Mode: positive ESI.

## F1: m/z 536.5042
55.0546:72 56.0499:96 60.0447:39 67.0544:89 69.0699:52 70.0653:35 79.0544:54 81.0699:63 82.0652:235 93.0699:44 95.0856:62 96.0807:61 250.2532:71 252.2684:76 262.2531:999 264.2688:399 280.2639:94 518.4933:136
Fragments: 264.2688 C18H34N+, 262.2531 C18H32N+. Lipid: Cer 34:2;O2 (C34H65NO3, [M+H]+). RT 230 s.

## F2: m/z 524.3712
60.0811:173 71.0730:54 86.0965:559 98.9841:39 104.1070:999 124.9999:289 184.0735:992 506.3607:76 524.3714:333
Fragment formulas: 506.3607 C26H53NO6P+, 184.0735 C5H15NO4P+, 124.9999 C2H6O4P+, 104.1070 C5H14NO+, 86.0965 C5H12N+, 60.0811 C3H10N+. lysophosphatidylcholine; LPC 18:0; C26H54NO7P; [M+H]+. The spectrum gives chain length, not branching or attachment site. RT 230 s.

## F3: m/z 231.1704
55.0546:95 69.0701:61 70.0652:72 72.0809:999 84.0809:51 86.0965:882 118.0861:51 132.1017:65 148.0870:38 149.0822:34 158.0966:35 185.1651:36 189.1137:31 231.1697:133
Fragments: 132.1017 C6H14NO2+, 86.0965 C5H12N+, 72.0809 C4H10N+, 70.0652 C4H8N+, 69.0701 C5H9+, 55.0546 C4H7+. Ion C11H23N2O3+, likely [M+H]+ of C11H22N2O3; structure open. RT 231 s.
Structure candidates for C11H22N2O3 [M+H]+, most likely first: Valylleucine, CC(C)CC(NC(=O)C(N)C(C)C)C(=O)O, p=0.08 | ValylIsoleucine, CCC(C)C(NC(=O)C(N)C(C)C)C(=O)O, p=0.05 | other, p=0.87

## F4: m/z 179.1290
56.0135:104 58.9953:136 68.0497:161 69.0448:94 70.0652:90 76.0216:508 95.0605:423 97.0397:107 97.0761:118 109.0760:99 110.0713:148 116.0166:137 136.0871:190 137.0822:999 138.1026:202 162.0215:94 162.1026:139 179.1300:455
Assigned ions: 137.0822 C6H9N4+, 95.0605 C5H7N2+. The ion is C9H15N4+. RT 231 s.

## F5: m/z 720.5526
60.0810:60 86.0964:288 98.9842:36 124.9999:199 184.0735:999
Assigned ions: 184.0735 C5H15NO4P+, 124.9999 C2H6O4P+, 86.0964 C5H12N+, 60.0810 C3H10N+. [M+H]+ of PC 31:0, C39H78NO8P (rule-based lipid annotation). Sum composition; the individual chains are not resolved. RT 232 s.

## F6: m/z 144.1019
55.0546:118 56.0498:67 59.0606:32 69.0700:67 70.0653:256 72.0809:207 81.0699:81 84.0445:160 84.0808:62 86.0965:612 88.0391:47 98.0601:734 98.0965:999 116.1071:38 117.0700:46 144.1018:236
The ion is C7H14NO2+. RT 234 s.

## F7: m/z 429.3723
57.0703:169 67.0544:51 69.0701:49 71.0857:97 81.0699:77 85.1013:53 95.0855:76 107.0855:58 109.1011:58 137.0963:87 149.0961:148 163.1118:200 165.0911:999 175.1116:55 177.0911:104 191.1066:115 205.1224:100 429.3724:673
Fragment formulas: 191.1066 C12H15O2+, 177.0911 C11H13O2+, 165.0911 C10H13O2+, 163.1118 C11H15O+, 149.0961 C10H13O+, 57.0703 C4H9+. The ion is C29H49O2+. RT 234 s.

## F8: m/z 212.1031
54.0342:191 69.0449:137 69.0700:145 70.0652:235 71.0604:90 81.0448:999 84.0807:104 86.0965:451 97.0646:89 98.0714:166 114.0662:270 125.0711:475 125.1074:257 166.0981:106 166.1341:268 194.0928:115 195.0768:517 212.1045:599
Assigned ions: 195.0768 C9H11N2O3+, 125.0711 C6H9N2O+, 86.0965 C5H12N+, 81.0448 C4H5N2+. The ion is C9H14N3O3+. RT 235 s.

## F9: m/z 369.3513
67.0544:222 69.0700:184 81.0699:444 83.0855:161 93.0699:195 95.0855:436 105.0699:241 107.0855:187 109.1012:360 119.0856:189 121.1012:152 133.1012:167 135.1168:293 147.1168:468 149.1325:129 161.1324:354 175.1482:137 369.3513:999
Fragment formulas: 147.1168 C11H15+, 81.0699 C6H9+. The ion is C27H45+. RT 236 s.

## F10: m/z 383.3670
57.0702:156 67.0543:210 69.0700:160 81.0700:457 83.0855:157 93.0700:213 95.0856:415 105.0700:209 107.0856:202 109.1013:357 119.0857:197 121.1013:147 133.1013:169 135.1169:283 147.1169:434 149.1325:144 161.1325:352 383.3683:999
Fragments: 161.1325 C12H17+, 147.1169 C11H15+, 135.1169 C10H15+, 109.1013 C8H13+, 95.0856 C7H11+, 81.0700 C6H9+. The ion is C28H47+. Likely class: Steroids and steroid derivatives. RT 236 s.

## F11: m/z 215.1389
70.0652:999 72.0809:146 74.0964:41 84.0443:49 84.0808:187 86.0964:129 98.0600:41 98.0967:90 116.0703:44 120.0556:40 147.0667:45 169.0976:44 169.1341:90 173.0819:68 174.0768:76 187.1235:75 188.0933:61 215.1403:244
Characteristic ions: 72.0809 valine immonium, 70.0652 pyrrolinium (proline/pyrrolidine immonium). Tentative: H-Pro-Val-OH (C10H18N2O3, [M+H]+), CC(C)C(NC(=O)C1CCCN1)C(=O)O, or a close isomer. RT 237 s.

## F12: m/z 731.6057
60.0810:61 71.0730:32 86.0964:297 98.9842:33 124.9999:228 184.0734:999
Peaks explained: 184.0734 C5H15NO4P+, 124.9999 C2H6O4P+, 86.0964 C5H12N+, 60.0810 C3H10N+. Lipid: SM 36:1;O2 (C41H83N2O6P, [M+H]+). Sum composition; the individual chains are not resolved. RT 238 s.

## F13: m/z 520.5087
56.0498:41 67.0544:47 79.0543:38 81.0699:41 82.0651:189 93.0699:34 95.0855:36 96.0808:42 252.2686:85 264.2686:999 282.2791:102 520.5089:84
Peaks explained: 282.2791 C18H36NO+, 264.2686 C18H34N+, 82.0651 C5H8N+. Cer 18:1;O2/16:0, C34H67NO3, [M+H-H2O]+; ceramide by its class-specific fragments. Double-bond positions are not determined. RT 239 s.

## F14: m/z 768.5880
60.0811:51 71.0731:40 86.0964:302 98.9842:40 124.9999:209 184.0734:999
Fragments: 184.0734 C5H15NO4P+, 86.0964 C5H12N+. Lipid: PC O-36:4 (C44H82NO7P, [M+H]+). Sum composition; the individual chains are not resolved. RT 239 s.

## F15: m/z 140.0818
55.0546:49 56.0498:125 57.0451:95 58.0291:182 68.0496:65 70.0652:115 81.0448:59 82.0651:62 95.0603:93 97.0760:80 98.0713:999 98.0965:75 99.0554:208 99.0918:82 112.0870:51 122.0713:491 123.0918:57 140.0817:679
Fragment formulas: 122.0713 C6H8N3+, 99.0554 C4H7N2O+, 98.0713 C4H8N3+, 58.0291 C2H4NO+. Ion C6H10N3O+, likely [M+H]+ of C6H9N3O; structure open. RT 239 s.

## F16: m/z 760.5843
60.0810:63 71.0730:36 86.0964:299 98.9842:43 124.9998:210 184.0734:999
Fragments: 184.0734 C5H15NO4P+, 86.0964 C5H12N+. Fragments are those of a phosphatidylcholine. Mass fits PC 34:1, C42H82NO8P, as [M+H]+. RT 241 s.

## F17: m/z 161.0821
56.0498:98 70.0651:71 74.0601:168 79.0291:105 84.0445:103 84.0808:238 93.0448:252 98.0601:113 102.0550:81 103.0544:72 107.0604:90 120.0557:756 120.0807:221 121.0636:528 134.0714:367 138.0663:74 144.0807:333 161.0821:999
Fragments: 134.0714 C7H8N3+, 120.0557 C6H6N3+, 93.0448 C5H5N2+. The ion is C8H9N4+. RT 241 s.

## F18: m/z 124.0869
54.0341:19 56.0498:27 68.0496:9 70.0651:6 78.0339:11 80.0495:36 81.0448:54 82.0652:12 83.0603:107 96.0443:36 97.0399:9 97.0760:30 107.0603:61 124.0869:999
Assigned ions: 107.0603 C6H7N2+, 83.0603 C4H7N2+, 81.0448 C4H5N2+. The ion is C6H10N3+. RT 241 s.

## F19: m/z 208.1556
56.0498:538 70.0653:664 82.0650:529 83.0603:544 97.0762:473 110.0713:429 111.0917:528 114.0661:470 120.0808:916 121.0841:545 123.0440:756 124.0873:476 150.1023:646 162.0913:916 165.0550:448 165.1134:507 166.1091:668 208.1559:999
Fragments: 166.1091 C7H12N5+, 120.0808 C8H10N+, 70.0653 C4H8N+. The ion is C10H18N5+. RT 242 s.

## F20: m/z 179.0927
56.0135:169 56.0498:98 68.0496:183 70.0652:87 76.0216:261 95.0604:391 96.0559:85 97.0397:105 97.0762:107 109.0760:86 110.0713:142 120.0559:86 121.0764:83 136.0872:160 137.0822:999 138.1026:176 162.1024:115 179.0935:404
Peaks explained: 137.0822 C6H9N4+, 95.0604 C5H7N2+, 68.0496 C4H6N+. The ion is C8H11N4O+. RT 242 s.

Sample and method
Organism or sample type: Mus musculus
Instrument: Q Exactive
Treatment: Trypanosoma cruzi infection
Setting: duodenum
Time: 89 days post infection
Distance from anus: 50 cm
Health: Chagas disease
Method: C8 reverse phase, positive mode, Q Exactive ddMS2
Material: small intestine tissue
Project: Mice GIMap Small-Intestine Positive
